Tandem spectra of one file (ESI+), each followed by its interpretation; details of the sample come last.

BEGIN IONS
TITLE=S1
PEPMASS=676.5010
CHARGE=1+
60.0450 84 C2H6NO+
67.0550 24
69.0706 24
81.0705 52 C6H9+
83.0861 53 C6H11+
95.0860 68 C7H11+
97.1017 27
109.1017 32
216.1959 133 C12H26NO2+
254.2839 40 C17H36N+
266.2841 246 C18H36N+
267.2875 30
284.2949 283 C18H38NO+
285.2980 52
464.4463 87 C30H58NO2+
465.4489 24
482.4568 999 C30H60NO3+
483.4604 248
500.4676 331 C30H62NO4+
501.4712 121
END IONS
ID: Ion C36H70NO10+, likely [M+H]+ of C36H69NO10; structure open. Eluted at 12.9 min.
Structure candidates for C36H69NO10 [M+H]+, most likely first: CCCCCCCCCCCCCCCC(O)C(COC1OC(C(=O)O)C(O)C(O)C1O)NC(=O)C(O)CCCCCCCCCC (in silico), p=19%; none of these, p=81%

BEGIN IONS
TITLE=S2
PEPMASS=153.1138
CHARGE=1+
70.0658 133 C4H8N+ (C3H5N3 lost)
72.0451 182
81.0705 67
85.0766 89 C4H9N2+ (C3H4N2 lost)
93.0704 139
95.0496 69
95.0609 135 C5H7N2+ (C2H6N2 lost)
95.0860 122
107.0859 94
109.0652 76
109.0764 133 C6H9N2+ (CH4N2 lost)
109.1016 117
110.0716 309 C5H8N3+ (C2H5N lost)
111.0802 324
111.0920 283 C6H11N2+ (CH2N2 lost)
112.0872 616 C5H10N3+ (C2H3N lost)
124.0759 162
124.0873 77 C6H10N3+ (CH3N lost)
136.0870 245 C7H10N3+ (NH3 lost)
151.0981 264
151.1119 127
153.1135 999 precursor
END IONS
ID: Ion formula C7H13N4+; adduct and structure open. Eluted at 12.8 min.

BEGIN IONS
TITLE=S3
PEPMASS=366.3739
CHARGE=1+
55.0550 90 C4H7+
57.0706 198 C4H9+
69.0706 224 C5H9+
71.0863 154 C5H11+
81.0705 169 C6H9+
83.0861 301 C6H11+
85.1018 94 C6H13+
95.0860 214 C7H11+
97.0653 91 C6H9O+
97.1017 272 C7H13+
100.0761 72 C5H10NO+
109.1016 186 C8H13+
111.0807 85 C7H11O+
111.1172 169 C8H15+
114.0916 98 C6H12NO+
121.1015 123 C9H13+
123.1171 116 C9H15+
135.1170 138 C10H15+
149.1325 108 C11H17+
331.3358 192 C24H43+ (H2O + NH3 lost)
349.3466 260 C24H45O+ (NH3 lost)
366.3732 999 precursor
END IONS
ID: Ion formula C24H48NO+; adduct and structure open. Class: Fatty Acyls. Eluted at 12.7 min.

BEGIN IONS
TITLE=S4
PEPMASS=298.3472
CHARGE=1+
57.0706 37 C4H9+
69.0706 6
71.0862 33 C5H11+
81.0704 11
83.0860 7 C6H11+
85.1017 10 C6H13+
89.0601 6
95.0861 13
97.1014 5
102.1280 10 C6H16N+
107.0859 6
109.1015 9
123.1169 6
133.0859 6
186.2217 158 C12H28N+
187.2251 19
298.3466 999 precursor
END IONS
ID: Ion formula C20H44N+; adduct and structure open. Class: Organonitrogen compounds. Eluted at 12.8 min.

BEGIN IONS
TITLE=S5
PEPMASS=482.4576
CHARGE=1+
55.0550 29 C4H7+
57.0706 27 C4H9+
60.0451 136 C2H6NO+
67.0549 59 C5H7+
69.0705 55 C5H9+
81.0705 91 C6H9+
83.0861 68 C6H11+
89.0602 43
95.0860 108 C7H11+
97.1016 66 C7H13+
109.1015 63 C8H13+
123.1170 30 C9H15+
133.0859 30
216.1958 141 C12H26NO2+
254.2842 31 C17H36N+
266.2841 190 C18H36N+
267.2875 34
283.1750 38
284.2947 239 C18H38NO+
285.2981 41
464.4463 58 C30H58NO2+ (H2O lost)
482.4564 999 precursor
END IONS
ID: Ion formula C30H60NO3+; adduct and structure open. Class: Sphingolipids. May be an in-source fragment of S1. Eluted at 12.9 min.

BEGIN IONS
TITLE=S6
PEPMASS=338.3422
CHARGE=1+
57.0706 172 C4H9+
69.0705 205 C5H9+
71.0862 108 C5H11+
81.0705 142 C6H9+
83.0861 243 C6H11+
85.1017 72 C6H13+
95.0860 197 C7H11+
97.0652 74 C6H9O+
97.1016 234 C7H13+
100.0760 75 C5H10NO+
107.0859 75 C8H11+
109.1016 132 C8H13+
111.0808 72 C7H11O+
111.1172 124 C8H15+
114.0916 81 C6H12NO+
121.1014 110 C9H13+
123.1170 71 C9H15+
135.1169 122 C10H15+
149.1326 107 C11H17+
303.3046 164 C22H39+ (H2O + NH3 lost)
321.3150 206 C22H41O+ (NH3 lost)
338.3416 999 precursor
END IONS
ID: [M+H]+ of FA 22:1 amide, C22H43NO; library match, given at the level the spectrum supports. (fatty acid amide). Eluted at 13.0 min.

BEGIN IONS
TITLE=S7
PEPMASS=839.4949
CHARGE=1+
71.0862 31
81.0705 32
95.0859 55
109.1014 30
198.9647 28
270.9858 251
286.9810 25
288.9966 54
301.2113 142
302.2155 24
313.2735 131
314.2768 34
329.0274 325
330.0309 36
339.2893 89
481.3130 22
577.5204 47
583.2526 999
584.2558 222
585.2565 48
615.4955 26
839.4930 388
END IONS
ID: Not annotated. Eluted at 12.4 min.

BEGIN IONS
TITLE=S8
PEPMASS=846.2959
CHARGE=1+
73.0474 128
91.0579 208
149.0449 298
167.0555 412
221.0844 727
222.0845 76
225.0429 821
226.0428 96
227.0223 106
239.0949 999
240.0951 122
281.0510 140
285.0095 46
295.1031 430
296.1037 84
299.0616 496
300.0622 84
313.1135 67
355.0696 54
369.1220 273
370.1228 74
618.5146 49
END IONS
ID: No confident match or formula. Eluted at 12.7 min.

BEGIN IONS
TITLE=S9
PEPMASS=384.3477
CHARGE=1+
57.0706 158 C4H9+
69.0706 214 C5H9+
71.0862 116 C5H11+
81.0705 227 C6H9+
83.0861 247 C6H11+
95.0860 268 C7H11+
97.1016 217 C7H13+
109.1016 188 C8H13+
111.1171 133 C8H15+
121.1014 155 C9H13+
123.0418 193
123.1170 134 C9H15+
127.0755 205 C7H11O2+
135.1168 145 C10H15+
149.1326 132 C11H17+
237.1098 133
303.3044 134 C22H39+ (CH7NO3 lost)
321.3153 227 C22H41O+ (CH5NO2 lost)
327.0779 153
338.3416 999 C22H44NO+ (CH2O2 lost)
339.3450 229
360.0289 162
END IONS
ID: Ion formula C23H46NO3+; adduct and structure open. Eluted at 12.4 min.

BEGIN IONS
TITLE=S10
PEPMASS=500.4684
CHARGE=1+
55.0549 22
60.0451 150 C2H6NO+
67.0549 54 C5H7+
69.0706 52 C5H9+
70.0659 32
81.0704 80 C6H9+
83.0861 59 C6H11+
95.0860 109 C7H11+
97.1016 61 C7H13+
109.1016 59 C8H13+
216.1959 162 C12H26NO2+
254.2840 72 C17H36N+
266.2841 356 C18H36N+
267.2875 61
284.2947 373 C18H38NO+
285.2982 74
302.3052 22
464.4458 102 C30H58NO2+ (2 H2O lost)
482.4568 999 C30H60NO3+ (H2O lost)
483.4603 325
484.4639 22
500.4671 79 precursor
END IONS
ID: Ion formula C30H62NO4+; adduct and structure open. Class: Sphingolipids. Eluted at 12.9 min.

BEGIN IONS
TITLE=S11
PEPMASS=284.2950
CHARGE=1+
57.0342 25 C3H5O+
57.0706 99 C4H9+
69.0706 39 C5H9+
71.0861 51 C5H11+
80.9484 29
81.0704 38 C6H9+
83.0861 29 C6H11+
85.1017 34 C6H13+
89.0602 141
95.0860 48 C7H11+
99.0809 294 C6H11O+
102.1282 24 C6H16N+
109.1015 37 C8H13+
116.1436 103 C7H18N+
121.1014 30 C9H13+
123.0807 23
133.0860 74
186.2217 395 C12H28N+ (C6H10O lost)
187.2251 43
198.2216 34 C13H28N+ (C5H10O lost)
282.2790 55
284.2948 999 precursor
END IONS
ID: Ion C18H38NO+, likely [M+H]+ of C18H37NO; structure open. Eluted at 12.6 min.

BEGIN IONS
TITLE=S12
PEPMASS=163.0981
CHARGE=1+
54.0346 748 C3H4N+
81.0453 583 C4H5N2+ (C4H6N2 lost)
82.0531 382
105.0339 198
105.0703 91
107.0859 118
119.0857 119
120.0558 66 C6H6N3+ (C2H5N lost)
121.0637 178 C6H7N3+•
121.1014 123
122.0715 543 C6H8N3+ (C2H3N lost)
123.0793 525 C6H9N3+•
124.0871 361 C6H10N3+ (C2HN lost)
133.1012 85
135.0804 70
136.0871 75 C7H10N3+ (HCN lost)
140.0819 214
145.1013 83
161.0822 93
161.0961 189
161.1324 190
163.0978 999 precursor
END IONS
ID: Ion formula C8H11N4+; adduct and structure open. Eluted at 12.8 min.

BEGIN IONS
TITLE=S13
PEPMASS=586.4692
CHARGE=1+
67.0550 259 C5H7+
69.0705 361 C5H9+
81.0705 470 C6H9+
83.0861 300 C6H11+
89.0602 596
93.0703 292 C7H9+
95.0860 542 C7H11+
97.1016 336 C7H13+
107.0860 290 C8H11+
109.1015 565 C8H13+
121.1015 391 C9H13+
123.0807 284 C8H11O+
123.1170 349 C9H15+
125.0962 270 C8H13O+
133.0859 357
135.1170 358 C10H15+
147.1166 269 C11H15+
203.1277 266 C10H19O4+
270.3158 515 C18H40N+
277.2161 999 C18H29O2+
291.2315 284 C19H31O2+
309.2422 731 C19H33O3+
END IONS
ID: Ion formula C33H64NO7+; adduct and structure open. Eluted at 12.9 min.

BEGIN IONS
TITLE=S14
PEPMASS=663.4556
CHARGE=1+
57.0706 126
59.0499 42
69.0706 40
81.0705 35
83.0862 33
87.0446 61
95.0860 61
97.1017 37
109.1015 41
121.1013 27
327.0778 142 C18H16O4P+
383.1406 384 C22H24O4P+
384.1442 83
439.2032 655 C26H32O4P+
440.2066 173
495.2659 999 C30H40O4P+
496.2693 261
551.3286 432 C34H48O4P+
552.3322 146
607.3917 243 C38H56O4P+ (C4H8 lost)
608.3942 100
663.4529 66 precursor
END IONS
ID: C42H63O4P, [M+H]+: Tris(2,4-di-tert-butylphenyl)phosphate or an isomer (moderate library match). CC(C)(C)c1ccc(OP(=O)(Oc2ccc(C(C)(C)C)cc2C(C)(C)C)Oc2ccc(C(C)(C)C)cc2C(C)(C)C)c(C(C)(C)C)c1. Compound class: Organic phosphoric acids and derivatives. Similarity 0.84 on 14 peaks. Eluted at 12.4 min.

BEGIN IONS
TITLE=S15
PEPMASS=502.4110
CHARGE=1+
57.0706 165 C4H9+
69.0705 200 C5H9+
71.0862 130 C5H11+
81.0705 277 C6H9+
83.0861 375 C6H11+
95.0860 491 C7H11+
97.1016 397 C7H13+
109.1015 275 C8H13+
111.1170 185 C8H15+
121.1013 155 C9H13+
123.1171 245 C9H15+
139.1118 187 C9H15O+
141.0908 183 C8H13O2+
141.1274 137 C9H17O+
173.1175 146 C9H17O3+
217.1432 208 C11H21O4+
245.2262 328 C18H29+
263.2369 445 C18H31O+
281.2475 448 C18H33O2+
299.2578 999 C18H35O3+
300.2612 136
313.2734 449 C19H37O3+
END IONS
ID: Ion C28H56NO6+, likely [M+NH4]+ of C28H52O6; structure open. Eluted at 12.8 min.

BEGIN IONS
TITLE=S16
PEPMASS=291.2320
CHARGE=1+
67.0549 147 C5H7+
79.0548 132 C6H7+
81.0705 278 C6H9+
93.0703 292 C7H9+
95.0860 287 C7H11+
107.0859 244 C8H11+
109.1015 194 C8H13+
119.0857 143 C9H11+
121.1014 290 C9H13+
123.1170 123 C9H15+
133.1012 175 C10H13+
135.1169 285 C10H15+
147.1168 156 C11H15+
149.1325 250 C11H17+
161.1324 162 C12H17+
163.1480 167 C12H19+
169.0860 161
175.1481 121 C13H19+
241.1950 112 C18H25+ (CH6O2 lost)
259.2054 153 C18H27O+ (CH4O lost)
289.2166 122
291.2316 999 precursor
END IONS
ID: Ion formula C19H31O2+; adduct and structure open. Class: Fatty Acyls. Eluted at 12.4 min.

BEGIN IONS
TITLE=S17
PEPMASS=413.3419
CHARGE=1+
69.0705 49 C5H9+
81.0705 63 C6H9+
83.0860 73 C6H11+
95.0860 83 C7H11+
97.1017 58 C7H13+
109.1015 76 C8H13+
119.0857 313 C9H11+
173.0961 465 C12H13O+
175.1117 283 C12H15O+
187.1117 53 C13H15O+
191.1066 999 C12H15O2+
192.1100 124
201.1275 66 C14H17O+
213.1274 75 C15H17O+
215.1431 66 C15H19O+
227.1429 73 C16H19O+
241.1585 65 C17H21O+
301.1408 47
349.2717 52
395.3308 568 C28H43O+ (H2O lost)
396.3341 152
413.3420 728 precursor
END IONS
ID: Ion C28H45O2+, likely [M+H]+ of C28H44O2; structure open. Class: Steroids and steroid derivatives. Eluted at 12.5 min.
Structure candidates for C28H44O2 [M+H]+, most likely first: CC(C)C(C)CCC(C)C1CCC2C3=C(CCC21C)C1(C)CCC(O)CC1=CC3=O (in silico), p=20%; none of these, p=80%

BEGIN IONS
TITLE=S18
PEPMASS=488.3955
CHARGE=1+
57.0706 308 C4H9+
69.0705 425 C5H9+
81.0704 422 C6H9+
83.0860 420 C6H11+
95.0860 528 C7H11+
97.1015 365 C7H13+
109.1015 720 C8H13+
121.1013 269 C9H13+
123.1171 295 C9H15+
125.0963 226 C8H13O+
127.1119 238 C8H15O+
135.1168 284 C10H15+
155.1066 343 C9H15O2+
161.1326 226 C12H17+
173.1172 280 C9H17O3+
187.1329 293 C10H19O3+
203.1278 553 C10H19O4+
217.1951 657 C16H25+
235.2056 667 C16H27O+
253.2160 640 C16H29O2+
271.2266 999 C16H31O3+
285.2421 523 C17H33O3+
END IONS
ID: Ion formula C27H54NO6+; adduct and structure open. Eluted at 12.4 min.

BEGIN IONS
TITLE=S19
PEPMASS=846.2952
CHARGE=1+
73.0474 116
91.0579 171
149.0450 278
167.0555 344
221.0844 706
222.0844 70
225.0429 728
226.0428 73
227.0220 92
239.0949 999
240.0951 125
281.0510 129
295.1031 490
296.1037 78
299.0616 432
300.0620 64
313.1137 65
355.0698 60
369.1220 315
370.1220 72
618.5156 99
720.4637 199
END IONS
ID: Not annotated. Eluted at 12.9 min.

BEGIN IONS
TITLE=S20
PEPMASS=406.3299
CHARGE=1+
57.0706 42 C4H9+
69.0706 47 C5H9+
71.0862 32 C5H11+
81.0705 57 C6H9+
83.0862 46 C6H11+
89.0603 35
93.0702 29 C7H9+
95.0860 82 C7H11+
97.0653 33 C6H9O+
97.1016 32 C7H13+
107.0859 27 C8H11+
109.1016 74 C8H13+
121.1016 48 C9H13+
123.0805 28 C8H11O+
123.1171 40 C9H15+
133.1011 28 C10H13+
135.1168 40 C10H15+
209.1561 34
360.3236 591 C22H43NNaO+ (CH2O2 lost)
361.3272 118
374.3050 86 C22H41NNaO2+ (CH4O lost)
406.3291 999 precursor
END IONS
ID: Ion formula C23H45NNaO3+; adduct and structure open. This ion alone may not settle the call. Eluted at 12.4 min.

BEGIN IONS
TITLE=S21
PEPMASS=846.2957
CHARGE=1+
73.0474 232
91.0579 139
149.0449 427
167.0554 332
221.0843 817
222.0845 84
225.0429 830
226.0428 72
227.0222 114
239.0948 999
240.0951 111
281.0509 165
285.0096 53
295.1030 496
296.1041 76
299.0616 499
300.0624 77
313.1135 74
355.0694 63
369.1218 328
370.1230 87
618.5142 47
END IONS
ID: No annotation. Eluted at 12.8 min.

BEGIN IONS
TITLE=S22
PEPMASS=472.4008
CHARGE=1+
57.0706 509 C4H9+
64.9781 435
69.0705 482 C5H9+
81.0705 690 C6H9+
83.0861 511 C6H11+
95.0860 984 C7H11+
97.1016 557 C7H13+
109.1015 784 C8H13+
121.1014 513 C9H13+
123.0418 567
123.0806 454 C8H11O+
123.1170 497 C9H15+
135.1169 440 C10H15+
200.9522 707
277.2162 381
361.1562 545
373.3105 557 C25H41O2+ (C2H13NO3 lost)
391.3205 999 C25H43O3+ (C2H11NO2 lost)
401.2238 433
409.3308 457 C25H45O4+ (C2H9NO lost)
417.2189 457
457.2867 638
END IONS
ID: Ion C27H54NO5+, likely [M+NH4]+ of C27H50O5; structure open. Eluted at 12.8 min.

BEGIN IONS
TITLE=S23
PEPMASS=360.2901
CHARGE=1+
81.0706 9
90.0702 13
90.0738 8
95.0860 8
109.1015 8
300.2684 280 C21H34N+ (C2H4O2 lost)
301.2716 62
310.2526 70 C22H32N+ (CH6O2 lost)
311.2563 14
328.2632 358 C22H34NO+ (CH4O lost)
329.2666 80
358.2953 11
360.2894 999 precursor
END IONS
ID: Ion formula C23H38NO2+; adduct and structure open. Eluted at 12.4 min.

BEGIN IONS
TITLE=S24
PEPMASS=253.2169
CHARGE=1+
55.0550 325 C4H7+
57.0706 999 C4H9+
67.0549 448 C5H7+
69.0706 929 C5H9+
81.0705 888 C6H9+
83.0861 709 C6H11+
85.1017 447 C6H13+
95.0860 977 C7H11+
97.1016 571 C7H13+
107.0859 374 C8H11+
109.1015 802 C8H13+
111.1171 325 C8H15+
113.0964 363 C7H13O+
119.0858 285 C9H11+
121.1014 355 C9H13+
123.1170 383 C9H15+
127.1119 416 C8H15O+
133.1013 387 C10H13+
147.1169 320
217.1952 478 C16H25+ (2 H2O lost)
235.2057 347 C16H27O+ (H2O lost)
253.2158 582 precursor
END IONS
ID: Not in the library, but it fragments like FA 18:1 offset by -30.0470 = -C2H6. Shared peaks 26, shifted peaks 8. Formula C16H28O2, [M+H]+. Treat the relationship as a lead only. Co-elutes with S18, which gives this ion as a fragment: possibly formed in the source. Eluted at 12.4 min.

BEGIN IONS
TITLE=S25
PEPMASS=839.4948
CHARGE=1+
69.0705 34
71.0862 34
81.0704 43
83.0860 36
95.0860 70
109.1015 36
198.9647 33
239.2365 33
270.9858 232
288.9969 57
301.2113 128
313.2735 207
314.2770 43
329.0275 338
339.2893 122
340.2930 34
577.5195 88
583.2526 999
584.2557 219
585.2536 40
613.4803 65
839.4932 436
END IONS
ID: No annotation. Eluted at 12.7 min.

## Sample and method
Listed for the study as a whole: Synechococcus, environmental samples
Instrument: Q Exactive HF-X
Preparation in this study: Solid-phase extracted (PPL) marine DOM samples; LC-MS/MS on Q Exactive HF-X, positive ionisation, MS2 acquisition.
Method: positive mode, MS2, Q Exactive HF-X
Study: DOM Interlab-LCMS 2021 - lab 18
